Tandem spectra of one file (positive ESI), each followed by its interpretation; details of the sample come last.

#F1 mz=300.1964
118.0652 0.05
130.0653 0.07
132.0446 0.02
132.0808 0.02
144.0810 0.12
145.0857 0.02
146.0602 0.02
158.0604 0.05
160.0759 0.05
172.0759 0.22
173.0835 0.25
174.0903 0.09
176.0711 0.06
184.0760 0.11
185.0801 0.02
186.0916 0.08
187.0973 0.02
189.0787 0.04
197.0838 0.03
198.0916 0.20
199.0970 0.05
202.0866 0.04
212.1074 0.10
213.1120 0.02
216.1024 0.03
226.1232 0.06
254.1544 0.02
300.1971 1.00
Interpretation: Peaks explained: 198.0916 C13H12NO+, 184.0760 C12H10NO+, 172.0759 C11H10NO+, 144.0810 C10H10N+. Level 2: C19H25NO2 | [M+H]+ | [O-][n+]1c(CC=CCCCCCC)c(C)c(O)c2ccccc21. It comes off at 652 s.

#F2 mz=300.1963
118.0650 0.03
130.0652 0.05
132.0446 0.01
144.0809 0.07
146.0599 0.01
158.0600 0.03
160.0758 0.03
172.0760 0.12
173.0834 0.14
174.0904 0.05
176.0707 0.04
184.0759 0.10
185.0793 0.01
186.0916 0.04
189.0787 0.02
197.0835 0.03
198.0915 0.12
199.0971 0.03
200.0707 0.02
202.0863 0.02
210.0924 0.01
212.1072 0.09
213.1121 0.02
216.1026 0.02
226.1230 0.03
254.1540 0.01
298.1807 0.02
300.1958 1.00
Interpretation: Main product ions: 198.0915 C13H12NO+, 184.0759 C12H10NO+, 172.0760 C11H10NO+. Level 2: C19H25NO2 | [M+H]+ | CCCCCCC=CCc1c(C)c(O)c2ccccc2[n+]1[O-]. It comes off at 649 s.

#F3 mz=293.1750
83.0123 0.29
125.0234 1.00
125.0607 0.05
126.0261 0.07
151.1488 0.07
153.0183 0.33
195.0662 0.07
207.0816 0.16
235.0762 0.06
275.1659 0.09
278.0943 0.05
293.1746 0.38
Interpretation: Fragment formulas: 153.0183 C7H5O4+, 151.1488 C11H19+, 125.0234 C6H5O3+, 83.0123 C4H3O2+. Composition C17H25O4+; not identified further. It comes off at 644 s.

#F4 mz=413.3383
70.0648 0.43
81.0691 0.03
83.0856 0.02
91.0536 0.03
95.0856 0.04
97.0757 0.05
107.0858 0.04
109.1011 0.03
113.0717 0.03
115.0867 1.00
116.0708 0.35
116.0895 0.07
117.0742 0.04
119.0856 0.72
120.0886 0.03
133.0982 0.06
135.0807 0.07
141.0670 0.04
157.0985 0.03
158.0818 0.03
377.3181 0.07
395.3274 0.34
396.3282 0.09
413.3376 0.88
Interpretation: Peaks explained: 119.0856 C9H11+, 115.0867 C5H11N2O+, 70.0648 C4H8N+. C23H45N2O4+; most likely C23H44N2O4 as [M+H]+. No structure assigned. Class: Carboxylic acids and derivatives. It comes off at 622 s.

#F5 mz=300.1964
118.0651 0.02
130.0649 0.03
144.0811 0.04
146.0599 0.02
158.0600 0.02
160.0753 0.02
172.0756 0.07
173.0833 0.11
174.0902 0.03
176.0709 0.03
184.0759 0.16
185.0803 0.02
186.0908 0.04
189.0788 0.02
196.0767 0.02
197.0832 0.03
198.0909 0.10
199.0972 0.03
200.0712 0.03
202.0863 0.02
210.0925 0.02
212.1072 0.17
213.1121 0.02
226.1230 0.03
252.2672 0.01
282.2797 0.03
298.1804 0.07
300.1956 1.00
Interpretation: Peaks explained: 212.1072 C14H14NO+, 198.0909 C13H12NO+, 184.0759 C12H10NO+, 172.0756 C11H10NO+. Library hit: CCCCCCC=CCc1c(C)c(O)c2ccccc2[n+]1[O-]; C19H25NO2; [M+H]+. It comes off at 648 s.

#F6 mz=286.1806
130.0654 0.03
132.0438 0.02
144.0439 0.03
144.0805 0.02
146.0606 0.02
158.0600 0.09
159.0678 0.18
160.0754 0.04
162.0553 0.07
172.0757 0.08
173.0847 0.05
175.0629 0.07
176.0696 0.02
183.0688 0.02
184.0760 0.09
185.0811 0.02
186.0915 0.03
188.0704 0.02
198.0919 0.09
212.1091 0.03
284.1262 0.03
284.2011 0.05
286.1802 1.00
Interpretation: Main product ions: 198.0919 C13H12NO+, 184.0760 C12H10NO+, 172.0757 C11H10NO+, 158.0600 C10H8NO+. C18H23NO2, [M+H]+, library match (level 2). SMILES CCCCCC=CCc1c(C)c(O)c2ccccc2[n+]1[O-]. It comes off at 637 s.

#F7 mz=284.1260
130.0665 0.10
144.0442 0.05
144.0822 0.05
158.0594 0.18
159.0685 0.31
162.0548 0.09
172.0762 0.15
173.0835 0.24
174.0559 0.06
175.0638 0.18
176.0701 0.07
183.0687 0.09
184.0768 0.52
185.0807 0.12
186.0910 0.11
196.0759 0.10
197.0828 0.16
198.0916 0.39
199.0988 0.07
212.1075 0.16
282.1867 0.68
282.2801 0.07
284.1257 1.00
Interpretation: Unknown. It comes off at 641 s.

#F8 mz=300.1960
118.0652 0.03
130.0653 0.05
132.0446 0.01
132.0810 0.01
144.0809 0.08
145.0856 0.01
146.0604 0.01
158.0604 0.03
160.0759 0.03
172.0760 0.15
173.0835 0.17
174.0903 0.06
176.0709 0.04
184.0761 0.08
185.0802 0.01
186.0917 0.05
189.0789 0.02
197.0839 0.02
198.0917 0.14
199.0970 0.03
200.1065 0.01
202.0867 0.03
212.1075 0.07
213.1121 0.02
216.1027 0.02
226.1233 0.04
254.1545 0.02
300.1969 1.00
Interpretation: Peaks explained: 212.1075 C14H14NO+, 198.0917 C13H12NO+, 184.0761 C12H10NO+, 174.0903 C11H12NO+, 172.0760 C11H10NO+, 144.0809 C10H10N+. [M+H]+ of C19H25NO2; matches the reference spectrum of CCCCCCC=CCc1c(C)c(O)c2ccccc2[n+]1[O-]. It comes off at 651 s.

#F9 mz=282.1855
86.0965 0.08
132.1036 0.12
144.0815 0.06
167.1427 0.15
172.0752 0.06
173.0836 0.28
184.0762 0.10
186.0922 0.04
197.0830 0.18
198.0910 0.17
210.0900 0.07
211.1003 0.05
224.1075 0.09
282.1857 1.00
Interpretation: Fragment formulas: 198.0910 C13H12NO+, 167.1427 C11H19O+. Level 4: C19H23NO | [M+H]+. It comes off at 629 s.

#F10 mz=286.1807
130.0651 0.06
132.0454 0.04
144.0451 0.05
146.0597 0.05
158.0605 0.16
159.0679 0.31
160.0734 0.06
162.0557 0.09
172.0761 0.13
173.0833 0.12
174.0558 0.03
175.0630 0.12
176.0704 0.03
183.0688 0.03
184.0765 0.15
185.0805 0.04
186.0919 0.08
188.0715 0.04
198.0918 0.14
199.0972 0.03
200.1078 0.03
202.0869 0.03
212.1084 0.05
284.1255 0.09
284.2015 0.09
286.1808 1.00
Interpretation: Fragment formulas: 198.0918 C13H12NO+, 184.0765 C12H10NO+, 158.0605 C10H8NO+. Level 2: C18H23NO2 | [M+H]+ | CCCCCC=CCc1c(C)c(O)c2ccccc2[n+]1[O-]. It comes off at 640 s.

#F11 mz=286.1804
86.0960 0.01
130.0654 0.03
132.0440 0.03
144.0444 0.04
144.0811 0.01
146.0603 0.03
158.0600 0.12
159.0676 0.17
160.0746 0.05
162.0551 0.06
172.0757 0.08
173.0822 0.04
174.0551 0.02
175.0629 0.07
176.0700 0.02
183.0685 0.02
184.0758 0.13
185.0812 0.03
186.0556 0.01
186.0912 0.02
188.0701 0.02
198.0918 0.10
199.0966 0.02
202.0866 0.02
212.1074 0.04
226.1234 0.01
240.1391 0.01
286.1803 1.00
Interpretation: Fragments: 212.1074 C14H14NO+, 198.0918 C13H12NO+, 184.0758 C12H10NO+, 172.0757 C11H10NO+, 162.0551 C9H8NO2+, 158.0600 C10H8NO+. Level 2: C18H23NO2 | [M+H]+ | CCCCCC=CCc1c(C)c(O)c2ccccc2[n+]1[O-]. It comes off at 623 s.

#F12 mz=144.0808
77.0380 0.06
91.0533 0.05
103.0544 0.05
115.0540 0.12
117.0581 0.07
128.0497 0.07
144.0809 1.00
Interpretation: Fragment formulas: 128.0497 C9H6N+, 115.0540 C9H7+, 77.0380 C6H5+. Composition C10H10N+; not identified further. Class: Indoles and derivatives. It comes off at 657 s.

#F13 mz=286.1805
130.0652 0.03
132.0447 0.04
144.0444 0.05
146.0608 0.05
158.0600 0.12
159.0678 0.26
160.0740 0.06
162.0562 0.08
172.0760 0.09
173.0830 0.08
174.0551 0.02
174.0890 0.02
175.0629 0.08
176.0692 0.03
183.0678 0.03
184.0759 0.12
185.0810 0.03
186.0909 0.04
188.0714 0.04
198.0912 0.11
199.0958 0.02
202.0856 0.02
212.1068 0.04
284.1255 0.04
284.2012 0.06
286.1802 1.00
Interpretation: Peaks explained: 198.0912 C13H12NO+, 184.0759 C12H10NO+, 158.0600 C10H8NO+. C18H23NO2, [M+H]+, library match (level 2). SMILES CCCCCC=CCc1c(C)c(O)c2ccccc2[n+]1[O-]. It comes off at 638 s.

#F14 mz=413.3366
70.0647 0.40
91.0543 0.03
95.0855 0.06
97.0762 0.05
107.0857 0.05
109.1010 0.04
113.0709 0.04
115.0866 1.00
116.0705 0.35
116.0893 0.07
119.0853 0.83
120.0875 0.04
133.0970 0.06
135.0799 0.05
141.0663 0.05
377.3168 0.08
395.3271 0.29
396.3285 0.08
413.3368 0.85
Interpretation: Fragments: 119.0853 C9H11+, 115.0866 C5H11N2O+. C23H45N2O4+; most likely C23H44N2O4 as [M+H]+. No structure assigned. It comes off at 624 s.

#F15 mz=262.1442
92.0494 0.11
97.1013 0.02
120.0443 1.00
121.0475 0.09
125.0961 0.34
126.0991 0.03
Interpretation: Main product ions: 125.0961 C8H13O+, 120.0443 C7H6NO+. Composition C15H20NO3+; not identified further. It comes off at 637 s.

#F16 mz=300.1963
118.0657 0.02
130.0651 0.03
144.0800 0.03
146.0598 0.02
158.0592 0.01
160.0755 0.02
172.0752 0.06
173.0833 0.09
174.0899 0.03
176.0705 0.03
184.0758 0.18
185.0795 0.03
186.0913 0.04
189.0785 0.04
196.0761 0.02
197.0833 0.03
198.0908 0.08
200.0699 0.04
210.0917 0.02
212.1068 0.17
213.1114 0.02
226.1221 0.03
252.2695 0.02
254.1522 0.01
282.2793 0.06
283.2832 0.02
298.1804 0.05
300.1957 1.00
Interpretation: Peaks explained: 212.1068 C14H14NO+, 198.0908 C13H12NO+, 184.0758 C12H10NO+, 172.0752 C11H10NO+. Level 3: C19H25NO2 | [M+H]+ | CCCCCCC=CCc1c(C)c(O)c2ccccc2[n+]1[O-] or isomer. It comes off at 647 s.

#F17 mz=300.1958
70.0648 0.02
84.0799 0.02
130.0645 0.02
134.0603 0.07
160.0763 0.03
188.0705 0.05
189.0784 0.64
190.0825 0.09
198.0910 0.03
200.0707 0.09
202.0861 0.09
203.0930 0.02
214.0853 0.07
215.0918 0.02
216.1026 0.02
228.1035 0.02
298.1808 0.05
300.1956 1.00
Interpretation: Fragments: 202.0861 C12H12NO2+, 200.0707 C12H10NO2+. C19H26NO2+; most likely C19H25NO2 as [M+H]+. No structure assigned. It comes off at 629 s.
Structure candidates for C19H25NO2 [M+H]+, most likely first: 1-hydroxy-3-methyl-2-[(E)-non-2-enyl]quinolin-4-one, CCCCCCC=CCc1c(C)c(=O)c2ccccc2n1O: 0.30 | CCCCCCC=CCc1[nH]c2cccc(O)c2c(=O)c1C (in silico): 0.06 | other: 0.64

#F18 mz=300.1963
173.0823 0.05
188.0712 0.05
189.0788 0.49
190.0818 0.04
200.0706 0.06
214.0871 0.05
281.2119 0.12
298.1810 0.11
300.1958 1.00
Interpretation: Assigned ions: 214.0871 C13H12NO2+, 200.0706 C12H10NO2+, 188.0712 C11H10NO2+. Best ion formula, uncertain: C19H26NO2+. It comes off at 633 s.
Structure candidates for C19H25NO2 [M+H]+, most likely first: 1-hydroxy-3-methyl-2-[(E)-non-2-enyl]quinolin-4-one, CCCCCCC=CCc1c(C)c(=O)c2ccccc2n1O: 0.45 | other: 0.55

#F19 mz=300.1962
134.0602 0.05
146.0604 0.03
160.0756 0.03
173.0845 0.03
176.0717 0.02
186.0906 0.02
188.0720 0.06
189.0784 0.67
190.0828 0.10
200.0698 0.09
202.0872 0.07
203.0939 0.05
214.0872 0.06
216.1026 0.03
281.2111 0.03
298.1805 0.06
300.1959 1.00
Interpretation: Fragment formulas: 202.0872 C12H12NO2+, 200.0698 C12H10NO2+. C19H26NO2+; most likely C19H25NO2 as [M+H]+. No structure assigned. Class: Quinolines and derivatives. It comes off at 630 s.
Structure candidates for C19H25NO2 [M+H]+, most likely first: 1-hydroxy-3-methyl-2-[(E)-non-2-enyl]quinolin-4-one, CCCCCCC=CCc1c(C)c(=O)c2ccccc2n1O: 0.30 | CCCCCCC=CCc1[nH]c2cccc(O)c2c(=O)c1C (in silico): 0.06 | other: 0.64

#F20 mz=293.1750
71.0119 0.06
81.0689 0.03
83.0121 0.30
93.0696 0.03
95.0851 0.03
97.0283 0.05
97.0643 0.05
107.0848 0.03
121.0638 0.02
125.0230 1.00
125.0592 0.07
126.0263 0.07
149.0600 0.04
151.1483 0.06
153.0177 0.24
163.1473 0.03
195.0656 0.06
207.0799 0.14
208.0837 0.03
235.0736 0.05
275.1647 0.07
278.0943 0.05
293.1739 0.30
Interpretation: Assigned ions: 125.0230 C6H5O3+, 83.0121 C4H3O2+. Composition C17H25O4+; not identified further. It comes off at 645 s.

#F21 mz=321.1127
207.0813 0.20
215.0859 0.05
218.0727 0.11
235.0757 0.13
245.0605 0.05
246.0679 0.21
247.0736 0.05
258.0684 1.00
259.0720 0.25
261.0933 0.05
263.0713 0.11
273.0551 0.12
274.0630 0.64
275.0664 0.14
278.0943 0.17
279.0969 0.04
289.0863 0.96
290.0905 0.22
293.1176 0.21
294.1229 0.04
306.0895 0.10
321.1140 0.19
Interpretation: Fragment formulas: 289.0863 C19H13O3+, 207.0813 C15H11O+. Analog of Terphenyllin (COc1cc(-c2ccc(O)cc2)c(OC)c(O)c1-c1ccc(O)cc1); mass difference -18.0106, -H2O. That gives C20H17O4+. Treat the relationship as a lead only. It comes off at 641 s.

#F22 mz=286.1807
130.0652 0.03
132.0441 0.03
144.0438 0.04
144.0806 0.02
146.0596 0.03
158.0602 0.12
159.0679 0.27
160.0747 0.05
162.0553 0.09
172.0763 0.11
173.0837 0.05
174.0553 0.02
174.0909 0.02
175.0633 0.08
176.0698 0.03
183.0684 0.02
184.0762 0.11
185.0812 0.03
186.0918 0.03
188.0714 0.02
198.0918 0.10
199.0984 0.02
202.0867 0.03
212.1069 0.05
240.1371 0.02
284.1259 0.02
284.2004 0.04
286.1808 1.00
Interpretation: C18H23NO2, [M+H]+, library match (level 2). SMILES CCCCCC=CCc1c(C)c(O)c2ccccc2[n+]1[O-]. It comes off at 636 s.

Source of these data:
Source: Burkholderia thailandensis
MS platform: impact II
Study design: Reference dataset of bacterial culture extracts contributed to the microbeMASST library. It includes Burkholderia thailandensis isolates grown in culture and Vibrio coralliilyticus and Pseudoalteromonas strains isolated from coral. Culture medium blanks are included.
Sample: material: bacterial culture extract; extract: ethyl acetate (100%)
